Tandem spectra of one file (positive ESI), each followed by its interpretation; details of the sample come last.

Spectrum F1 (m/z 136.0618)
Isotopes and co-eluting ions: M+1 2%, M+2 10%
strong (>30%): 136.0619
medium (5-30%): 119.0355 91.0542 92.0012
Ion formula C5H6N5+; adduct and structure open. (p = 1.00). Elutes at 541 s. Collision energy 53.
Fragment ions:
m/z 119.0355 C5H3N4+ (NH3 lost)
m/z 136.0619 C5H6N5+ precursor

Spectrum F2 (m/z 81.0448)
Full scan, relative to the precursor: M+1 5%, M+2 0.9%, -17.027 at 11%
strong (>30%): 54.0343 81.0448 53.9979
Likely formula C4H4N2 ([M+H]+, ion C4H5N2+). (p = 0.90). Elutes at 543 s. Collision energy 53.
Fragment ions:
m/z 54.0343 C3H4N+ (HCN lost)
m/z 81.0448 C4H5N2+ precursor
Candidates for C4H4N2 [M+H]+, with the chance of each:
Pyrimidine, c1cncnc1: 0.30
Pyrazine, c1cnccn1: 0.17
Succinonitrile, N#CCCC#N: 0.09
Pyridazine, c1ccnnc1: 0.08
cyclobut-3-ene-1,2-diimine, N=c1ccc1=N: 0.06
something else: 0.30

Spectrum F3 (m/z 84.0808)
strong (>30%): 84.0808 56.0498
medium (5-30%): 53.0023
Ion formula C5H10N+; adduct and structure open. (p = 1.00). Elutes at 547 s. Collision energy 53.
Fragment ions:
m/z 56.0498 C3H6N+ (C2H4 lost)
m/z 84.0808 C5H10N+ precursor
Candidates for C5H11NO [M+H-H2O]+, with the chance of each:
Isovaleramide, CC(C)CC(N)=O: 0.20
N-Butylformamide, CCCCNC=O: 0.05
something else: 0.75

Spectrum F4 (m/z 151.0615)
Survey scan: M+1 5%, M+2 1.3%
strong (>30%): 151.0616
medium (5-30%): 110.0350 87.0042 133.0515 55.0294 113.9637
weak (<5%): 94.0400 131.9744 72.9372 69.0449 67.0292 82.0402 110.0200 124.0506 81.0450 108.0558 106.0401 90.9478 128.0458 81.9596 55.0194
Ion formula C6H7N4O+; adduct and structure open. (p = 1.00). Elutes at 547 s. Collision energy 53.
Fragment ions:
m/z 55.0294 C2H3N2+ (C4H4N2O lost)
m/z 67.0292 C3H3N2+ (C3H4N2O lost)
m/z 69.0449 C3H5N2+ (C3H2N2O lost)
m/z 81.0450 C4H5N2+ (C2H2N2O lost)
m/z 82.0402 C3H4N3+ (C3H3NO lost)
m/z 94.0400 C4H4N3+ (C2H3NO lost)
m/z 106.0401 C5H4N3+ (CH3NO lost)
m/z 108.0558 C5H6N3+ (HNCO lost)
m/z 110.0350 C4H4N3O+ (C2H3N lost)
m/z 124.0506 C5H6N3O+ (HCN lost)
m/z 133.0515 C6H5N4+ (H2O lost)
m/z 151.0616 C6H7N4O+ precursor

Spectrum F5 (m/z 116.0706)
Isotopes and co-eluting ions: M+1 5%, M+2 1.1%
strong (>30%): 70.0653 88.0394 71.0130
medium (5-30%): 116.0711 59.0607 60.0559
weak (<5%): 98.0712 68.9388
Likely formula C5H9NO2 ([M+H]+, ion C5H10NO2+). Likely class: Carboxylic acids and derivatives. (p = 0.88). Elutes at 550 s. Collision energy 53.
Fragment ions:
m/z 70.0653 C4H8N+ (CH2O2 lost)
m/z 71.0130 C3H3O2+ (C2H7N lost)
m/z 88.0394 C3H6NO2+ (C2H4 lost)
m/z 116.0711 C5H10NO2+ precursor
Candidates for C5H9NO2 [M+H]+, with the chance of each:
Proline, O=C(O)C1CCCN1: 0.41
something else: 0.59

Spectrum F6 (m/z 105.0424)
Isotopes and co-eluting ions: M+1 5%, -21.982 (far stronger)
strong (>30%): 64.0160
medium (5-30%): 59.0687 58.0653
Ion formula C4H6N2Na+; adduct and structure open. This ion alone may not settle the call. (p = 0.97). Elutes at 550 s. Collision energy 53.
Fragment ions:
m/z 64.0160 C2H3NNa+ (C2H3N lost)

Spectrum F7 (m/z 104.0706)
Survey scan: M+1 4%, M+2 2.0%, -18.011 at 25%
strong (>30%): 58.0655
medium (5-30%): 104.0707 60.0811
Likely formula C4H9NO2 ([M+H]+, ion C4H10NO2+). (p = 0.98). Elutes at 550 s. Collision energy 53.
Fragment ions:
m/z 58.0655 C3H8N+ (CH2O2 lost)
m/z 60.0811 C3H10N+ (CO2 lost)
m/z 104.0707 C4H10NO2+ precursor
Candidates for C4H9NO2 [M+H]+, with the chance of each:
2-aminobutyric acid, CCC(N)C(=O)O: 0.14
something else: 0.86

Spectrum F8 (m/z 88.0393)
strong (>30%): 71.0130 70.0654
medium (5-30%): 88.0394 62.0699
Ion formula C3H6NO2+; adduct and structure open. (p = 1.00). Elutes at 550 s. Collision energy 53.
Fragment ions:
m/z 71.0130 C3H3O2+ (NH3 lost)
m/z 88.0394 C3H6NO2+ precursor

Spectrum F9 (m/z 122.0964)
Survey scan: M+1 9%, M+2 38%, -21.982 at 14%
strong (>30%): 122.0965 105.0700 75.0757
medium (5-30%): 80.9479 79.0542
Ion formula C8H12N+; adduct and structure open. (p = 1.00). Elutes at 551 s. Collision energy 53.
Fragment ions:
m/z 79.0542 C6H7+ (C2H5N lost)
m/z 105.0700 C8H9+ (NH3 lost)
m/z 122.0965 C8H12N+ precursor

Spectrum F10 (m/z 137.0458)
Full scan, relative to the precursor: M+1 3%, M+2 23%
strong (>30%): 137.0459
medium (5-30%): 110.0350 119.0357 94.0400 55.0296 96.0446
Likely formula C5H4N4O ([M+H]+, ion C5H5N4O+). (p = 0.89). Elutes at 556 s. Collision energy 53.
Fragment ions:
m/z 55.0296 C2H3N2+ (C3H2N2O lost)
m/z 94.0400 C4H4N3+ (HNCO lost)
m/z 110.0350 C4H4N3O+ (HCN lost)
m/z 119.0357 C5H3N4+ (H2O lost)
m/z 137.0459 C5H5N4O+ precursor
Candidates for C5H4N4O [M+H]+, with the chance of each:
Hypoxanthine, Oc1ncnc2nc[nH]c12: 0.26
Allopurinol, Oc1ncnc2n[nH]cc12: 0.11
something else: 0.63

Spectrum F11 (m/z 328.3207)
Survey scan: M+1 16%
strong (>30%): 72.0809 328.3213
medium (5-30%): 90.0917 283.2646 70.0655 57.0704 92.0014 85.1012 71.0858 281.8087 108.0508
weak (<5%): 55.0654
Likely formula C20H41NO2 ([M+H]+, ion C20H42NO2+). Likely class: Fatty Acyls. (p = 0.97). Elutes at 557 s. Collision energy 53.
Fragment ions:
m/z 57.0704 C4H9+
m/z 70.0655 C4H8N+
m/z 71.0858 C5H11+
m/z 72.0809 C4H10N+
m/z 85.1012 C6H13+
m/z 90.0917 C4H12NO+
m/z 328.3213 C20H42NO2+ precursor
Candidates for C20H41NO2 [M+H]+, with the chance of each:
2-(dimethylamino)ethyl hexadecanoate, CCCCCCCCCCCCCCCC(=O)OCCN(C)C: 0.16
1-(dimethylamino)ethyl hexadecanoate, CCCCCCCCCCCCCCCC(=O)OC(C)N(C)C: 0.09
something else: 0.75

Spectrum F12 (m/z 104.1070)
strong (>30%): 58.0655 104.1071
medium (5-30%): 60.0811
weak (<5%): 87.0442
Ion formula C5H14NO+; adduct and structure open. (p = 1.00). Elutes at 557 s. Collision energy 53.
Fragment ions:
m/z 58.0655 C3H8N+ (C2H6O lost)
m/z 60.0811 C3H10N+ (C2H4O lost)
m/z 104.1071 C5H14NO+ precursor

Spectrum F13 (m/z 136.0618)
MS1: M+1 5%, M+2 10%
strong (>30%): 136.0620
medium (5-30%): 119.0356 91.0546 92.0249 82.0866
Ion formula C5H6N5+; adduct and structure open. (p = 1.00). Elutes at 563 s. Collision energy 53.
Fragment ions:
m/z 92.0249 C4H2N3+ (CH4N2 lost)
m/z 119.0356 C5H3N4+ (NH3 lost)
m/z 136.0620 C5H6N5+ precursor

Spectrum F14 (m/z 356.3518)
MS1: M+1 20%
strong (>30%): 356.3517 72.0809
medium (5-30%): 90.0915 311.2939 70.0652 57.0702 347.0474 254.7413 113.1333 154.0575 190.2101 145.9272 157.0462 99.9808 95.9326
Likely formula C22H45NO2 ([M+H]+, ion C22H46NO2+). Likely class: Fatty Acyls. (p = 0.94). Elutes at 564 s. Collision energy 53.
Fragment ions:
m/z 57.0702 C4H9+
m/z 70.0652 C4H8N+
m/z 72.0809 C4H10N+
m/z 90.0915 C4H12NO+
m/z 113.1333 C8H17+
m/z 311.2939 C20H39O2+ (C2H7N lost)
m/z 356.3517 C22H46NO2+ precursor
Candidates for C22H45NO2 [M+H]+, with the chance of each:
2-(dimethylamino)ethyl octadecanoate, CCCCCCCCCCCCCCCCCC(=O)OCCN(C)C: 0.28
1-(dimethylamino)ethyl octadecanoate, CCCCCCCCCCCCCCCCCC(=O)OC(C)N(C)C: 0.04
something else: 0.68

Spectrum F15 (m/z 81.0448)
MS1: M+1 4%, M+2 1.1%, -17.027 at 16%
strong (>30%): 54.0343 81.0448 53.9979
Likely formula C4H4N2 ([M+H]+, ion C4H5N2+). (p = 0.90). Elutes at 566 s. Collision energy 53.
Fragment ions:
m/z 54.0343 C3H4N+ (HCN lost)
m/z 81.0448 C4H5N2+ precursor
Candidates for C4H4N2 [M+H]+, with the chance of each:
Pyrimidine, c1cncnc1: 0.30
Pyrazine, c1cnccn1: 0.17
Succinonitrile, N#CCCC#N: 0.09
Pyridazine, c1ccnnc1: 0.08
cyclobut-3-ene-1,2-diimine, N=c1ccc1=N: 0.06
something else: 0.30

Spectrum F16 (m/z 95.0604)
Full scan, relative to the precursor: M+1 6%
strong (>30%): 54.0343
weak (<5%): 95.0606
Ion formula C5H7N2+; adduct and structure open. (p = 1.00). Elutes at 566 s. Collision energy 53.
Fragment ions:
m/z 54.0343 C3H4N+ (C2H3N lost)
m/z 95.0606 C5H7N2+ precursor

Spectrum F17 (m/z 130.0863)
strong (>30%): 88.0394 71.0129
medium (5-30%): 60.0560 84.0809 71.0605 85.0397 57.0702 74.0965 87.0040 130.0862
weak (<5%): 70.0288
Likely formula C6H11NO2 ([M+H]+, ion C6H12NO2+). (p = 0.94). Elutes at 567 s. Collision energy 53.
Fragment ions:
m/z 57.0702 C4H9+ (C2H3NO2 lost)
m/z 70.0288 C3H4NO+ (C3H8O lost)
m/z 71.0129 C3H3O2+ (C3H9N lost)
m/z 74.0965 C4H12N+ (C2O2 lost)
m/z 84.0809 C5H10N+ (CH2O2 lost)
m/z 88.0394 C3H6NO2+ (C3H6 lost)
m/z 130.0862 C6H12NO2+ precursor
Candidates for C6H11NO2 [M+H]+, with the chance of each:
CC(C)NC(=O)C=CO (in silico): 0.09
3-propoxyprop-2-enamide, CCCOC=CC(N)=O: 0.03
3-hydroxy-N-propylprop-2-enamide, CCCNC(=O)C=CO: 0.03
something else: 0.85

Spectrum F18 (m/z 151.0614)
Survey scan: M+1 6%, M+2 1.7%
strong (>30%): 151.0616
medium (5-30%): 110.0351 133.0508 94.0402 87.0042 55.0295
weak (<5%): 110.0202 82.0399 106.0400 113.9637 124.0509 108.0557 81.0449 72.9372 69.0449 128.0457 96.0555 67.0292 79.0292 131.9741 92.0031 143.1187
Ion formula C6H7N4O+; adduct and structure open. Likely class: Imidazopyrimidines. (p = 1.00). Elutes at 569 s. Collision energy 53.
Fragment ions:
m/z 55.0295 C2H3N2+ (C4H4N2O lost)
m/z 67.0292 C3H3N2+ (C3H4N2O lost)
m/z 69.0449 C3H5N2+ (C3H2N2O lost)
m/z 79.0292 C4H3N2+ (C2H4N2O lost)
m/z 81.0449 C4H5N2+ (C2H2N2O lost)
m/z 82.0399 C3H4N3+ (C3H3NO lost)
m/z 94.0402 C4H4N3+ (C2H3NO lost)
m/z 96.0555 C4H6N3+ (C2HNO lost)
m/z 106.0400 C5H4N3+ (CH3NO lost)
m/z 108.0557 C5H6N3+ (HNCO lost)
m/z 110.0351 C4H4N3O+ (C2H3N lost)
m/z 124.0509 C5H6N3O+ (HCN lost)
m/z 133.0508 C6H5N4+ (H2O lost)
m/z 151.0616 C6H7N4O+ precursor

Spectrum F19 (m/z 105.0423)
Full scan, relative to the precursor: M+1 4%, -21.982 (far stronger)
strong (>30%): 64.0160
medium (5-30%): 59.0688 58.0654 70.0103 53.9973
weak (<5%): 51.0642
Ion formula C4H6N2Na+; adduct and structure open. This ion alone may not settle the call. (p = 0.98). Elutes at 572 s. Collision energy 53.
Fragment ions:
m/z 64.0160 C2H3NNa+ (C2H3N lost)

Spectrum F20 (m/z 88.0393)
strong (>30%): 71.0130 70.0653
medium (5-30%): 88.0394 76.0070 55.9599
Ion formula C3H6NO2+; adduct and structure open. (p = 0.99). Elutes at 573 s. Collision energy 53.
Fragment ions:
m/z 71.0130 C3H3O2+ (NH3 lost)
m/z 88.0394 C3H6NO2+ precursor

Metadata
Mass spectrometer: Thermo Q Exactive Orbitrap
Run details: run type: blank
Project: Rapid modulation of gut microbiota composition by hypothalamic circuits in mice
